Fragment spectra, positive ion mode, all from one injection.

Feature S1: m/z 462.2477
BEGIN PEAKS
(161.0957,1000) "C11H13O+"
(119.0489,697) "C8H7O+"
(209.1167,314) "C12H17O3+"
(91.0540,298) "C7H7+"
(191.1062,216) "C12H15O2+"
(133.0645,202) "C9H9O+"
(370.1935,158)
(149.0594,151) "C9H9O2+"
(131.0488,74) "C9H7O+"
(143.0700,71) "C7H11O3+"
END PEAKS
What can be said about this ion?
Ion C25H36NO7+, likely [M+NH4]+ of C25H32O7; structure open. (p = 0.94). It comes off at 263 s.

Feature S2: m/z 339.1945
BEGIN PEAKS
(133.0645,1000) "C9H9O+"
(171.1165,451) "C13H15+"
(145.1008,244) "C11H13+"
(119.0853,128) "C9H11+"
(156.0931,115) "C12H12+•"
(189.1269,71) "C13H17O+"
(143.0853,38)
(105.0696,30)
END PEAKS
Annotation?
Ion formula C22H27O3+; adduct and structure open. Class: Benzene and substituted derivatives. (p = 1.00). It comes off at 278 s.

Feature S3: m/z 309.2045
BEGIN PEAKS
(221.1166,1000) "C13H17O3+ loss of C5H12O"
(115.0386,864) "C5H7O3+"
(85.0282,848) "C4H5O2+"
(175.1111,302) "C12H15O+"
(253.1425,204) "C14H21O4+ loss of C4H8"
(193.1216,157) "C12H17O2+"
(203.1059,119)
(87.0438,119) "C4H7O2+"
(309.2046,119) "precursor"
(161.0956,101) "C11H13O+"
END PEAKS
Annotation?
Ion formula C18H29O4+; adduct and structure open. (p = 0.97). It comes off at 308 s.

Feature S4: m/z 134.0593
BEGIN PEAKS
(134.0599,1000) "precursor"
(106.0650,148) "C7H8N+ loss of CO"
(79.0543,111) "C6H7+ loss of C2HNO"
(82.0650,13)
(121.9661,9)
(110.0600,9)
(124.0759,8)
(100.0058,8)
(120.9584,7)
(81.0333,6)
END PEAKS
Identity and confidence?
Ion formula C8H8NO+; adduct and structure open. (p = 0.99). It comes off at 257 s.

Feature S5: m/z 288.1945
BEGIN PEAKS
(167.1427,1000) "C11H19O+"
(242.1897,569) "C17H24N+ loss of CH2O2"
(260.2000,235) "C17H26NO+ loss of CO"
(200.1427,148) "C14H18N+ loss of C4H8O2"
(214.1584,90) "C15H20N+ loss of C3H6O2"
(185.1531,77) "C11H21O2+"
(125.0958,76) "C8H13O+"
(218.1537,48) "C14H20NO+ loss of C4H6O"
(172.1115,45) "C12H14N+"
(122.0597,40) "C7H8NO+"
END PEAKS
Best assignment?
Ion formula C18H26NO2+; adduct and structure open. (p = 0.99). It comes off at 282 s.

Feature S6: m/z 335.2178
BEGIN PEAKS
(335.2183,1000) "precursor"
(168.1379,110) "C10H18NO+"
(273.1803,104) "C13H25N2O4+ loss of C2H6O2"
(255.1699,19) "C13H23N2O3+ loss of C2H8O3"
(211.1438,18)
(229.1909,17) "C12H25N2O2+"
(317.2085,15)
(98.0962,14) "C6H12N+"
(185.1646,13) "C10H21N2O+"
(112.0755,11) "C6H10NO+"
END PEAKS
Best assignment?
Ion C15H31N2O6+, likely [M+H]+ of C15H30N2O6; structure open. Class: Carboxylic acids and derivatives. (p = 0.99). It comes off at 277 s.
Structure candidates for C15H30N2O6 [M+H]+, most likely first: CC(CCNC(=O)OCCO)CC(C)(C)CNC(=O)OCCO (0.19) | CC(CNC(=O)OCCO)CC(C)(C)CCNC(=O)OCCO (0.11) | O=C(NCCCCCCCCCNC(=O)OCCO)OCCO (in silico) (0.04) | not listed (0.66)

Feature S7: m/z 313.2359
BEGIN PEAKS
(295.2259,1000) "C18H31O3+ loss of H2O"
(277.2155,775) "C18H29O2+ loss of 2 H2O"
(141.1270,280)
(109.1010,231) "C8H13+"
(99.0803,228) "C6H11O+"
(95.0854,221) "C7H11+"
(81.0699,200) "C6H9+"
(135.1164,180) "C10H15+"
(107.0853,165) "C8H11+"
(259.2052,162) "C18H27O+ loss of 3 H2O"
END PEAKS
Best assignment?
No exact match. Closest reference: FA 18:2;O3 ([M+H-H2O]+ 311.2217), shifted by +2.0157 (+H2). Ion formula C18H33O4+. Treat the relationship as a lead only. It comes off at 280 s.

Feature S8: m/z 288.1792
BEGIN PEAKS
(253.1427,1000) "C14H21O4+ loss of H2O + NH3"
(169.0854,385) "C9H13O3+"
(106.0859,189)
(113.0594,176) "C6H9O2+"
(114.0628,129)
(123.0801,90) "C8H11O+"
(88.0755,76)
(95.0850,43) "C7H11+"
(197.0799,42)
(151.0751,40) "C9H11O2+"
END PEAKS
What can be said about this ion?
Ion formula C14H26NO5+; adduct and structure open. (p = 0.92). It comes off at 243 s.

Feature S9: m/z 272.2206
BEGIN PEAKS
(254.2106,1000) "C15H28NO2+ loss of H2O"
(208.2055,263) "C14H26N+ loss of CH2O2 + H2O"
(95.0854,158) "C7H11+"
(109.1008,128) "C8H13+"
(121.1009,115) "C9H13+"
(81.0699,112) "C6H9+"
(237.1843,106) "C15H25O2+ loss of H2O + NH3"
(191.1791,96) "C14H23+ loss of CH7NO3"
(135.1164,85) "C10H15+"
(195.1373,77) "C12H19O2+ loss of C3H11NO"
END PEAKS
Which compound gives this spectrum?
Ion C15H30NO3+, likely [M+H]+ of C15H29NO3; structure open. (p = 0.97). It comes off at 240 s.
Structure candidates for C15H29NO3 [M+H]+, most likely first: 15-amino-15-oxopentadecanoic acid, NC(=O)CCCCCCCCCCCCCC(=O)O (in silico) (0.16) | not listed (0.84)

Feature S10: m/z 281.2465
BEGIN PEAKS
(83.0855,1000) "C6H11+"
(245.2258,982) "C18H29+ loss of 2 H2O"
(97.1010,980) "C7H13+"
(81.0699,753) "C6H9+"
(95.0853,739) "C7H11+"
(263.2361,666) "C18H31O+ loss of H2O"
(109.1010,558) "C8H13+"
(111.1166,511) "C8H15+"
(133.1009,497) "C10H13+"
(147.1166,457) "C11H15+"
END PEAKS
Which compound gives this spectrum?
Ion formula C18H33O2+; adduct and structure open. Class: Fatty Acyls. (p = 1.00). It comes off at 318 s.

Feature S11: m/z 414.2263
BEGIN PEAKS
(119.0852,1000) "C9H11+"
(135.0801,127) "C9H11O+"
(111.0438,113) "C6H7O2+"
(263.1269,96) "C15H19O4+"
(83.0491,58) "C5H7O+"
(107.0852,58) "C8H11+"
(133.0644,40)
(85.0283,33)
(261.1114,32)
(129.0543,20)
END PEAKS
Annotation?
Ion formula C24H32NO5+; adduct and structure open. (p = 0.96). It comes off at 316 s.

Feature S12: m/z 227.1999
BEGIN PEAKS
(95.0854,1000) "C7H11+"
(109.1010,955) "C8H13+"
(151.1478,953) "C11H19+ loss of C3H8O2"
(191.1790,815) "C14H23+ loss of 2 H2O"
(121.1009,619) "C9H13+"
(149.1322,575) "C11H17+ loss of C3H10O2"
(135.1165,555)
(123.1165,419) "C9H15+"
(107.0853,375) "C8H11+"
(83.0855,280) "C6H11+"
END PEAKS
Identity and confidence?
Ion formula C14H27O2+; adduct and structure open. (p = 1.00). It comes off at 271 s.

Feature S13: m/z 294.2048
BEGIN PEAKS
(221.1167,1000) "C13H17O3+ loss of C4H11N"
(203.1060,418)
(161.0957,385) "C11H13O+"
(165.0542,200) "C9H9O3+"
(179.1062,103) "C11H15O2+"
(175.1113,98) "C12H15O+"
(277.1788,28)
(294.2082,22) "precursor"
END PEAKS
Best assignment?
Ion formula C17H28NO3+; adduct and structure open. Class: Benzene and substituted derivatives. (p = 1.00). It comes off at 311 s.

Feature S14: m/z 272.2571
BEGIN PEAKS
(254.2471,1000) "C16H32NO+ loss of H2O"
(237.1843,613)
(255.1949,335)
(201.1631,224)
(224.2365,155) "C15H30N+ loss of CH4O2"
(95.0853,153) "C7H11+"
(121.1008,149) "C9H13+"
(219.1741,147)
(109.1009,135) "C8H13+"
(191.1789,115) "C14H23+ loss of C2H11NO2"
END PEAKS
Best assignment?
Ion C16H34NO2+, likely [M+H]+ of C16H33NO2; structure open. (p = 0.96). It comes off at 254 s.

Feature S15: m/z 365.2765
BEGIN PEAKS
(365.2751,1000) "precursor"
(307.2701,515) "C17H36N2NaO+ loss of C2H2O2"
(262.2130,416) "C15H29NNaO+"
(126.0524,331) "C4H9NNaO2+"
(240.2319,189) "C15H30NO+"
(81.0698,43) "C6H9+"
(119.0853,37) "C9H11+"
(86.9488,34)
(230.1964,31)
(159.0996,31)
END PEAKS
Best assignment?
Lauramidopropyl betaine, CCCCCCCCCCCC(=O)NCCC[N+](C)(C)CC(=O)[O-] or a close isomer (C19H38N2O3, [M+Na]+). Class: Carboxylic acids and derivatives. (p = 0.93). It comes off at 236 s.
Structure candidates for C19H38N2O3 [M+Na]+, most likely first: Lauramidopropyl betaine, CCCCCCCCCCCC(=O)NCCC[N+](C)(C)CC(=O)[O-] (0.93) | not listed (0.07)

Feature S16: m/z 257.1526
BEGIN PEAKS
(215.1062,1000) "C14H15O2+ loss of C3H6"
(257.1526,215) "precursor"
(197.0954,169) "C14H13O+ loss of C3H8O"
(182.0719,67)
(156.1379,60)
(107.0488,52) "C7H7O+"
(187.1109,28)
(127.0386,26)
(99.0437,26)
(225.1016,25)
END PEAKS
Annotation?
Ion formula C17H21O2+; adduct and structure open. Class: Prenol lipids. (p = 1.00). It comes off at 294 s.

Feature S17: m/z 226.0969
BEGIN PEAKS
(226.0971,1000) "precursor"
(120.0554,353) "C6H6N3+ from *n1nc2ccccc2n1"
(107.0489,248) "C7H7O+ from *c1cc(C)ccc1O"
(79.0543,49) "C6H7+"
(183.0675,44) "C12H9NO+•"
(161.9692,30)
(114.9558,13)
(211.1296,11)
(162.0070,11)
(198.1005,7)
END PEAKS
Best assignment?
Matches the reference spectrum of Drometrizole. Formula C13H11N3O, ion [M+H]+, structure Cc1ccc(O)c(-n2nc3ccccc3n2)c1. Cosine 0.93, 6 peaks. It comes off at 319 s.

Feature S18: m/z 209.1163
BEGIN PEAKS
(209.1161,1000) "precursor"
(135.0800,426) "C9H11O+ loss of C3H6O2"
(84.9596,387)
(153.0542,271) "C8H9O3+ loss of C4H8"
(181.1212,252) "C11H17O2+ loss of CO"
(191.1059,223) "C12H15O2+ loss of H2O"
(143.9965,199)
(111.0437,186) "C6H7O2+ loss of C6H10O"
(125.0592,163) "C7H9O2+ loss of C5H8O"
(163.1113,156) "C11H15O+ loss of CH2O2"
END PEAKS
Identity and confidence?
Ion formula C12H17O3+; adduct and structure open. (p = 1.00). It comes off at 252 s.

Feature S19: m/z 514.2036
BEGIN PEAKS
(514.2026,1000) "precursor"
(91.0540,337) "C7H7+"
(386.1639,228)
(478.2262,159)
(422.1399,85) "C18H25NNaO9+ loss of C7H8"
(135.1039,73) "C9H13N+•"
(316.0856,43)
(134.0960,38) "C9H12N+"
(330.1013,34)
(116.1067,25) "C6H14NO+"
END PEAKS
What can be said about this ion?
Ion formula C25H33NNaO9+; adduct and structure open. This ion alone may not settle the call. (p = 0.97). It comes off at 320 s.

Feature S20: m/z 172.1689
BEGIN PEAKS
(172.1691,1000) "precursor"
(88.0755,196) "C4H10NO+ loss of C6H12"
(102.0910,115) "C5H12NO+ loss of C5H10"
(148.9767,35)
(116.1066,31) "C6H14NO+ loss of C4H8"
(130.9660,12)
(85.1011,9) "C6H13+ loss of C4H9NO"
(100.0753,9) "C5H10NO+ loss of C5H12"
(95.0852,9) "C7H11+ loss of C3H11NO"
(125.9605,8)
END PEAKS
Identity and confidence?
Ion C10H22NO+, likely [M+H]+ of C10H21NO; structure open. (p = 0.99). It comes off at 245 s.
Structure candidates for C10H21NO [M+H]+, most likely first: Decanamide, CCCCCCCCCC(N)=O (0.12) | N,N-Dimethyloctanamide, CCCCCCCC(=O)N(C)C (0.07) | not listed (0.81)

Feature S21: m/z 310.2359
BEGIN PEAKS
(150.1275,1000) "C10H16N+"
(292.2262,812) "C18H30NO2+ loss of H2O"
(97.1010,557) "C7H13+"
(125.0958,520) "C8H13O+"
(81.0699,432) "C6H9+"
(94.0649,223) "C6H8N+"
(140.1431,206) "C9H18N+"
(83.0855,198) "C6H11+"
(107.0853,178) "C8H11+"
(79.0543,172) "C6H7+"
END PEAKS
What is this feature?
Ion formula C18H32NO3+; adduct and structure open. (p = 1.00). It comes off at 311 s.

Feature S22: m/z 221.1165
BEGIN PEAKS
(165.0543,1000) "C9H9O3+ loss of C4H8"
(221.1168,949) "precursor"
(179.1062,773) "C11H15O2+ loss of C2H2O"
(161.0958,712) "C11H13O+ loss of C2H4O2"
(175.1114,180) "C12H15O+ loss of CH2O2"
(203.1059,172) "C13H15O2+ loss of H2O"
(137.0595,161) "C8H9O2+ loss of C5H8O"
(90.9764,77)
(193.1220,51) "C12H17O2+ loss of CO"
(133.1007,48) "C10H13+ loss of C3H4O3"
END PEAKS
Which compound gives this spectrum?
Ion formula C13H17O3+; adduct and structure open. (p = 1.00). It comes off at 313 s.

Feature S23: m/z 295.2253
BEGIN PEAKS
(277.2152,1000) "C18H29O2+ loss of H2O"
(295.2256,284) "precursor"
(249.2206,282) "C17H29O+ loss of CH2O2"
(259.2050,122) "C18H27O+ loss of 2 H2O"
(231.2101,120) "C17H27+ loss of CH2O2 + H2O"
(241.1942,108) "C18H25+ loss of 3 H2O"
(179.1425,104) "C12H19O+"
(81.0698,101) "C6H9+"
(165.1270,96) "C11H17O+"
(95.0853,90) "C7H11+"
END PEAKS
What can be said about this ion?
Ion formula C18H31O3+; adduct and structure open. (p = 1.00). It comes off at 292 s.

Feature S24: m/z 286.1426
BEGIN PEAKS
(201.0541,1000) "C12H9O3+ from *C(=O)C=CC=Cc1ccc2c(c1)OCO2"
(286.1429,808) "precursor"
(135.0437,149) "C8H7O2+"
(268.2625,120)
(268.1254,109)
(107.0489,79)
(108.0522,73)
(112.0755,51) "C6H10NO+ from *C(=O)N1CCCCC1"
(173.0599,44) "C11H9O2+ from *C=CC=Cc1ccc2c(c1)OCO2"
(171.0439,40) "C11H7O2+"
END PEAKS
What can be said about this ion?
Neutral formula C17H19NO3 ([M+H]+); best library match Piperine, SMILES O=C(C=CC=Cc1ccc2c(c1)OCO2)N1CCCCC1. Belongs to Alkaloids and derivatives. It comes off at 256 s.

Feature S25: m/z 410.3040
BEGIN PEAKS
(410.3044,1000) "precursor"
(91.0540,220) "C7H7+"
(318.2419,164) "C20H32NO2+ loss of C7H8"
(116.1068,40) "C6H14NO+"
(111.1166,19) "C8H15+"
(354.2426,16) "C23H32NO2+ loss of C4H8"
(262.1797,13) "C16H24NO2+"
(300.1953,13) "C19H26NO2+"
END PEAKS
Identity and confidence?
Ion formula C27H40NO2+; adduct and structure open. (p = 1.00). It comes off at 297 s.

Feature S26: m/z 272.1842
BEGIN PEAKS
(195.1375,1000) "C12H19O2+ loss of C2H7NO2"
(255.1583,587) "C14H23O4+ loss of NH3"
(109.1010,124) "C8H13+"
(192.9099,115)
(237.1844,107)
(95.0853,76) "C7H11+"
(201.0546,75)
(219.1747,63)
(248.8995,62)
(123.1164,62) "C9H15+"
END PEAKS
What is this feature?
Ion C14H26NO4+, likely [M+NH4]+ of C14H22O4; structure open. (p = 0.95). It comes off at 232 s.

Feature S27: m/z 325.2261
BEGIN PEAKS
(325.2266,1000) "precursor"
(176.1066,518) "C11H14NO+"
(281.1638,171) "C18H21N2O+ loss of C3H8"
(296.1873,76) "C19H24N2O+•"
(264.2678,25)
(237.1116,23)
(209.1166,21)
END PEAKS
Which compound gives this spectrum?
Ion formula C21H29N2O+; adduct and structure open. Class: Benzene and substituted derivatives. (p = 1.00). It comes off at 315 s.

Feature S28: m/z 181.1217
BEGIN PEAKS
(181.1219,1000) "precursor"
(111.0803,225) "C7H11O+ loss of C4H6O"
(153.1272,215) "C10H17O+ loss of CO"
(135.1165,183) "C10H15+ loss of CH2O2"
(95.0853,76) "C7H11+ loss of C4H6O2"
(107.0854,54) "C8H11+ loss of C3H6O2"
(93.0697,42) "C7H9+ loss of C4H8O2"
(125.0959,34) "C8H13O+ loss of C3H4O"
(121.1010,29) "C9H13+ loss of C2H4O2"
(81.0699,28) "C6H9+"
END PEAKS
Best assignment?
Ion formula C11H17O2+; adduct and structure open. (p = 1.00). It comes off at 257 s.

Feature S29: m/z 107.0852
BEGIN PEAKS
(107.0853,1000) "precursor"
(91.0541,742) "C7H7+ loss of CH4"
(105.0697,372)
(79.0542,153) "C6H7+ loss of C2H4"
END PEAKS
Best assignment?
Ion formula C8H11+; adduct and structure open. (p = 1.00). It comes off at 269 s.

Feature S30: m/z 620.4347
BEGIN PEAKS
(89.0596,1000) "C4H9O2+"
(133.0856,816) "C6H13O3+"
(277.2155,563) "C18H29O2+"
(233.1892,326) "C16H25O+"
(121.0645,294) "C8H9O+"
(177.1121,224) "C8H17O4+"
(165.0909,211) "C10H13O2+"
(87.0439,199) "C4H7O2+"
(603.4092,182) "C32H59O10+ loss of NH3"
(147.0797,152) "C10H11O+"
END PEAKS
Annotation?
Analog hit: Nonoxynol-9 | CCCCCCCCCc1ccc(OCCOCCOCCOCCOCCOCCOCCOCCOCCO)cc1 | [M+NH4]+ | delta -14.0157 | -CH2. So [M+NH4]+ of C32H58O10. Most simply one CH2 fewer (demethylated form or lower homolog), position undetermined. The formula is firmer than the structure. It comes off at 315 s.

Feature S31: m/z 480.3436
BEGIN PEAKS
(480.3445,1000) "precursor"
(104.1067,794) "C5H14NO+"
(86.0963,402) "C5H12N+"
(184.0729,302) "C5H15NO4P+"
(124.9995,249) "C2H6O4P+"
(91.0541,203) "C7H7+"
(181.0257,202) "C5H10O5P+"
(240.0990,149) "C8H19NO5P+"
(444.2656,147)
(352.2030,129)
END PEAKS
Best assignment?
Ion C24H51NO6P+, likely [M+H]+ of C24H50NO6P; structure open. Class: Glycerophospholipids. (p = 0.93). It comes off at 312 s.

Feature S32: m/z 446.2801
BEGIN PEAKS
(446.2808,1000) "precursor"
(91.0540,298) "C7H7+"
(318.2416,123) "C20H32NO2+"
(354.2181,100) "C20H33ClNO2+ loss of C7H8"
(410.3042,88) "C27H40NO2+ loss of HCl"
(116.1066,53) "C6H14NO+"
(119.0852,32) "C9H11+"
(300.1946,24) "C19H26NO2+"
(133.0643,20) "C9H9O+"
(111.1165,12)
END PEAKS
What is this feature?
Ion formula C27H41ClNO2+; adduct and structure open. Class: Benzene and substituted derivatives. (p = 0.95). It comes off at 294 s.

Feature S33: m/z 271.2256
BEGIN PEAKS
(99.0803,1000) "C6H11O+"
(271.2274,857) "precursor"
(95.0854,557) "C7H11+"
(97.1010,555) "C7H13+"
(83.0855,551) "C6H11+"
(121.1010,515) "C9H13+"
(81.0699,512) "C6H9+"
(217.1949,507) "C16H25+ loss of 3 H2O"
(109.1010,418) "C8H13+"
(111.1166,310) "C8H15+"
END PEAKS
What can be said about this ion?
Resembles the [M+H]+ spectrum of 12-Hydroxy lauric acid (O=C(O)CCCCCCCCCCCO, m/z 217.1798); the precursor differs by +C4H6. Likely C16H30O3, observed as [M+H]+. The scaffold is a hypothesis. It comes off at 311 s.

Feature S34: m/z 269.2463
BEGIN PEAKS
(109.1010,1000) "C8H13+"
(123.1166,696) "C9H15+"
(137.1321,392) "C10H17+"
(95.0854,390) "C7H11+"
(149.1323,267)
(191.1791,267) "C14H23+ loss of C3H10O2"
(83.0855,250) "C6H11+"
(121.1009,247) "C9H13+"
(127.1114,229) "C8H15O+"
(111.1166,222) "C8H15+"
END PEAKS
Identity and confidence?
Ion formula C17H33O2+; adduct and structure open. (p = 1.00). It comes off at 325 s.

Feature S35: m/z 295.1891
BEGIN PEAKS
(221.1168,1000) "C13H17O3+ loss of C4H10O"
(85.0283,685) "C4H5O2+"
(175.1113,310) "C12H15O+"
(101.0231,296) "C4H5O3+"
(295.1896,269) "precursor"
(193.1218,268) "C12H17O2+"
(239.1272,223) "C13H19O4+ loss of C4H8"
(139.1113,201) "C9H15O+"
(203.1061,123)
(133.1007,104) "C10H13+"
END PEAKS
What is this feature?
Ion C17H27O4+, likely [M+H]+ of C17H26O4; structure open. (p = 0.86). It comes off at 266 s.

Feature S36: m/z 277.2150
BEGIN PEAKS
(277.2147,1000) "precursor"
(93.0697,344) "C7H9+"
(143.0700,302)
(81.0699,284) "C6H9+"
(173.1319,274) "C13H17+"
(107.0854,271) "C8H11+"
(121.1009,230) "C9H13+"
(95.0852,227) "C7H11+"
(135.1164,200) "C10H15+"
(105.0696,180) "C8H9+"
END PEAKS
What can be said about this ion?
Ion formula C18H29O2+; adduct and structure open. (p = 1.00). It comes off at 324 s.

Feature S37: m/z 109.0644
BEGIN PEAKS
(109.0646,1000) "precursor"
(81.0699,214) "C6H9+ loss of CO"
(94.0412,165) "C6H6O+•"
(91.0541,134) "C7H7+ loss of H2O"
(107.0489,114)
(86.0063,49)
(79.0542,46) "C6H7+ loss of CH2O"
END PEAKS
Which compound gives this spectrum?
Ion formula C7H9O+; adduct and structure open. Class: Phenols. (p = 1.00). It comes off at 257 s.

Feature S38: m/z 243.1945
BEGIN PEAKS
(83.0855,1000) "C6H11+"
(87.0439,854) "C4H7O2+"
(97.1010,312) "C7H13+"
(81.0698,52) "C6H9+"
END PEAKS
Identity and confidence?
Ion formula C14H27O3+; adduct and structure open. (p = 1.00). It comes off at 291 s.

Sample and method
Source: Homo sapiens
MS platform: Q Exactive
Method: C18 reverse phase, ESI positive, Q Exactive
Extract: methanol-water (1:1)
Clinical group: no disease reported
Material: tooth powder
Title: phase2 1000 teeth
Accession: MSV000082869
